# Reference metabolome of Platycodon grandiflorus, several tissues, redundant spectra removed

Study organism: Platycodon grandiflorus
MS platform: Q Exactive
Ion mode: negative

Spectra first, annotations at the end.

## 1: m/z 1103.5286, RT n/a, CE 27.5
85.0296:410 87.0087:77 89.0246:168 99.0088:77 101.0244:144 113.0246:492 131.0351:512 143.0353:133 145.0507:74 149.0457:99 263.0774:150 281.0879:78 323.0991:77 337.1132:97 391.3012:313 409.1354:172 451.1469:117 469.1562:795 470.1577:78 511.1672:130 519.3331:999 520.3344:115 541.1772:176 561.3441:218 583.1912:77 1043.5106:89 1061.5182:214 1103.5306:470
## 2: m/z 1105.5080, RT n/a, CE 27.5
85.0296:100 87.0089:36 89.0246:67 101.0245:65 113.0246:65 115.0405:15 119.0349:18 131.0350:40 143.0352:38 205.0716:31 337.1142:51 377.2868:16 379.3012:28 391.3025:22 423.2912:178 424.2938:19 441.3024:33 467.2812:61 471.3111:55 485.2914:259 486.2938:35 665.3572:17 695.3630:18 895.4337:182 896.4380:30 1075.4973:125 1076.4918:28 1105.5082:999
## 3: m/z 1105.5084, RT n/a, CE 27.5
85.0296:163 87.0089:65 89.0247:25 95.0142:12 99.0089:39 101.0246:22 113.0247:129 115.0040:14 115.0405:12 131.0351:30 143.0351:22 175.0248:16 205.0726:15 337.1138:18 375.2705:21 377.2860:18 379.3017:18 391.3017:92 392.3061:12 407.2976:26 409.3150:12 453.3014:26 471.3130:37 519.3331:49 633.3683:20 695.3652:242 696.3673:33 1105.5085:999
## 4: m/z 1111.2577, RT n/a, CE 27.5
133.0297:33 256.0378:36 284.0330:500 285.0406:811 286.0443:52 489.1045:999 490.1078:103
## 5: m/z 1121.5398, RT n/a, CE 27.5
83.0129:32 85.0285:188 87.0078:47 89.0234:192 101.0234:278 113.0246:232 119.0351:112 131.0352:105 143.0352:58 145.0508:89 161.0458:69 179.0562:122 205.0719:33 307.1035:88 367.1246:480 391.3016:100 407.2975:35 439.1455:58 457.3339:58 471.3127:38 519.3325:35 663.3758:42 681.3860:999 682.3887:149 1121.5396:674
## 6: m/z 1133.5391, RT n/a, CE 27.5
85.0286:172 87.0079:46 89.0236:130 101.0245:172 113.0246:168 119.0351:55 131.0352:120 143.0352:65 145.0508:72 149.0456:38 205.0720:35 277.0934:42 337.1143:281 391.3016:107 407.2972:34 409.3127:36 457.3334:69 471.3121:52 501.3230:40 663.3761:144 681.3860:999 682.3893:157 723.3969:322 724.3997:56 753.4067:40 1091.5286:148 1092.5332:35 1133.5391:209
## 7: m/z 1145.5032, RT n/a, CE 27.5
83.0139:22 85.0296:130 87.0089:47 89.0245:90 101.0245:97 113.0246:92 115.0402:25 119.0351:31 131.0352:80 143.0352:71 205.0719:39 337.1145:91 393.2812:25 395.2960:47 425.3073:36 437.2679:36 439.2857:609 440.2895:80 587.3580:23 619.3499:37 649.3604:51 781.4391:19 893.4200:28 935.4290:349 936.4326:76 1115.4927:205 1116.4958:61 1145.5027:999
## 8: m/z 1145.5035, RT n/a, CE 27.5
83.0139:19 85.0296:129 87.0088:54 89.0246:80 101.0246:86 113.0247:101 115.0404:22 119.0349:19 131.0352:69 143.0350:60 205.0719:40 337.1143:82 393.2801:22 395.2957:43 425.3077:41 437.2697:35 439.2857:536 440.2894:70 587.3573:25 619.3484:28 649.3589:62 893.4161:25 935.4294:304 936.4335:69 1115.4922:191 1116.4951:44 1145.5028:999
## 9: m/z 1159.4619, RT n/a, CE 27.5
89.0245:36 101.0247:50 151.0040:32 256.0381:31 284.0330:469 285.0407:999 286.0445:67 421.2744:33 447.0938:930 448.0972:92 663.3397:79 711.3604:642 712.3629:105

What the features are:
1 (1103.5286): Likely formula C53H84O24 ([M-H]-, ion C53H83O24-).
Assigned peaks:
1103.5306 = precursor
1061.5182 = C51H81O23-
1043.5106 = C51H79O22-
519.3331 = C30H47O7-
511.1672 = C20H31O15-
469.1562 = C18H29O14-
451.1469 = C18H27O13-
409.1354 = C16H25O12-
391.3012 = C28H39O-
323.0991 = C12H19O10-
281.0879 = C10H17O9-
263.0774 = C10H15O8-
149.0457 = C5H9O5-
145.0507 = C6H9O4-
143.0353 = C6H7O4-
131.0351 = C5H7O4-
113.0246 = C5H5O3-
101.0244 = C4H5O3-
99.0088 = C4H3O3-
89.0246 = C3H5O3-
87.0087 = C3H3O3-
85.0296 = C4H5O2-
2 (1105.5080): Level 3: related to the [M-H]- ion of Platyconic acid A, CC1OC(OC2C(OC(=O)C34CCC(C)(C)CC3C3=CCC5C6(C)CC(O)C(OC7OC(CO)C(O)C(O)C7O)C(CO)(C(=O)O)C6CCC5(C)C3(C)CC4O)OCC(O)C2O)C(O)C(O)C1OC1OCC(O)C(OC2OCC(O)(CO)C2O)C1O, with -C5H8O4 (-132.0423 Da). 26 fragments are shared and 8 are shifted. Ion C52H81O25-, neutral C52H82O25. Suggests a pentose removed. Treat the relationship as a lead only.
Assigned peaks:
1105.5082 = precursor
1075.4973 = C51H79O24-
895.4337 = C45H67O18-
665.3572 = C35H53O12-
485.2914 = C29H41O6-
467.2812 = C29H39O5-
441.3024 = C28H41O4-
423.2912 = C28H39O3-
391.3025 = C28H39O-
379.3012 = C27H39O-
377.2868 = C27H37O-
337.1142 = C13H21O10-
205.0716 = C8H13O6-
143.0352 = C6H7O4-
131.0350 = C5H7O4-
119.0349 = C4H7O4-
113.0246 = C5H5O3-
101.0245 = C4H5O3-
89.0246 = C3H5O3-
85.0296 = C4H5O2-
3 (1105.5084): Likely formula C52H82O25 ([M-H]-, ion C52H81O25-).
Assigned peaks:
1105.5085 = precursor
695.3652 = C36H55O13-
519.3331 = C30H47O7-
471.3130 = C29H43O5-
453.3014 = C29H41O4-
407.2976 = C28H39O2-
391.3017 = C28H39O-
379.3017 = C27H39O-
377.2860 = C27H37O-
375.2705 = C27H35O-
337.1138 = C13H21O10-
205.0726 = C8H13O6-
175.0248 = C6H7O6-
143.0351 = C6H7O4-
131.0351 = C5H7O4-
115.0405 = C5H7O3-
115.0040 = C4H3O4-
113.0247 = C5H5O3-
101.0246 = C4H5O3-
99.0089 = C4H3O3-
95.0142 = C5H3O2-
89.0247 = C3H5O3-
87.0089 = C3H3O3-
85.0296 = C4H5O2-
Ranked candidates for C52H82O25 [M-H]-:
CC1OC(OC2C(OC(=O)C34CCC(C)(C)CC3C3=CCC5C6(C)CC(O)C(OC7OC(C(=O)O)C(O)C(O)C7O)C(CO)(CO)C6CCC5(C)C3(C)CC4O)OCC(O)C2O)C(O)C(O)C1OC1OCC(O)C(O)C1O (in silico): 0.13
CC1OC(OC2C(OC(=O)C34CCC(C)(C)CC3C3=CCC5C6(C)CC(O)C(OC7OC(C(=O)O)C(O)C(O)C7O)C(C)(CO)C6C(O)CC5(C)C3(C)CC4O)OCC(O)C2O)C(O)C(O)C1OC1OCC(O)C(O)C1O (in silico): 0.09
something else: 0.78
4 (1111.2577): No confident match or formula.
5 (1121.5398): Likely formula C53H86O25 ([M-H]-, ion C53H85O25-). Likely class: Prenol lipids.
Assigned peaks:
1121.5396 = precursor
681.3860 = C36H57O12-
663.3758 = C36H55O11-
457.3339 = C29H45O4-
439.1455 = C17H27O13-
391.3016 = C28H39O-
367.1246 = C14H23O11-
307.1035 = C12H19O9-
179.0562 = C6H11O6-
161.0458 = C6H9O5-
145.0508 = C6H9O4-
143.0352 = C6H7O4-
131.0352 = C5H7O4-
119.0351 = C4H7O4-
113.0246 = C5H5O3-
6 (1133.5391): Likely formula C54H86O25 ([M-H]-, ion C54H85O25-). Likely class: Prenol lipids.
Assigned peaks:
1133.5391 = precursor
1091.5286 = C52H83O24-
753.4067 = C39H61O14-
723.3969 = C38H59O13-
681.3860 = C36H57O12-
663.3761 = C36H55O11-
501.3230 = C30H45O6-
471.3121 = C29H43O5-
457.3334 = C29H45O4-
391.3016 = C28H39O-
337.1143 = C13H21O10-
277.0934 = C11H17O8-
145.0508 = C6H9O4-
143.0352 = C6H7O4-
131.0352 = C5H7O4-
119.0351 = C4H7O4-
113.0246 = C5H5O3-
101.0245 = C4H5O3-
7 (1145.5032): Likely formula C54H82O26 ([M-H]-, ion C54H81O26-). Likely class: Prenol lipids.
Assigned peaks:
1145.5027 = precursor
1115.4927 = C53H79O25-
935.4290 = C47H67O19-
893.4200 = C45H65O18-
649.3604 = C35H53O11-
439.2857 = C28H39O4-
425.3073 = C28H41O3-
395.2960 = C27H39O2-
393.2812 = C27H37O2-
337.1145 = C13H21O10-
205.0719 = C8H13O6-
143.0352 = C6H7O4-
131.0352 = C5H7O4-
119.0351 = C4H7O4-
115.0402 = C5H7O3-
113.0246 = C5H5O3-
101.0245 = C4H5O3-
89.0245 = C3H5O3-
87.0089 = C3H3O3-
85.0296 = C4H5O2-
8 (1145.5035): Likely formula C54H82O26 ([M-H]-, ion C54H81O26-). Likely class: Prenol lipids.
Assigned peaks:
1145.5028 = precursor
1115.4922 = C53H79O25-
935.4294 = C47H67O19-
649.3589 = C35H53O11-
439.2857 = C28H39O4-
437.2697 = C28H37O4-
425.3077 = C28H41O3-
395.2957 = C27H39O2-
393.2801 = C27H37O2-
337.1143 = C13H21O10-
205.0719 = C8H13O6-
143.0350 = C6H7O4-
131.0352 = C5H7O4-
115.0404 = C5H7O3-
113.0247 = C5H5O3-
101.0246 = C4H5O3-
89.0246 = C3H5O3-
87.0088 = C3H3O3-
85.0296 = C4H5O2-
9 (1159.4619): Unknown.
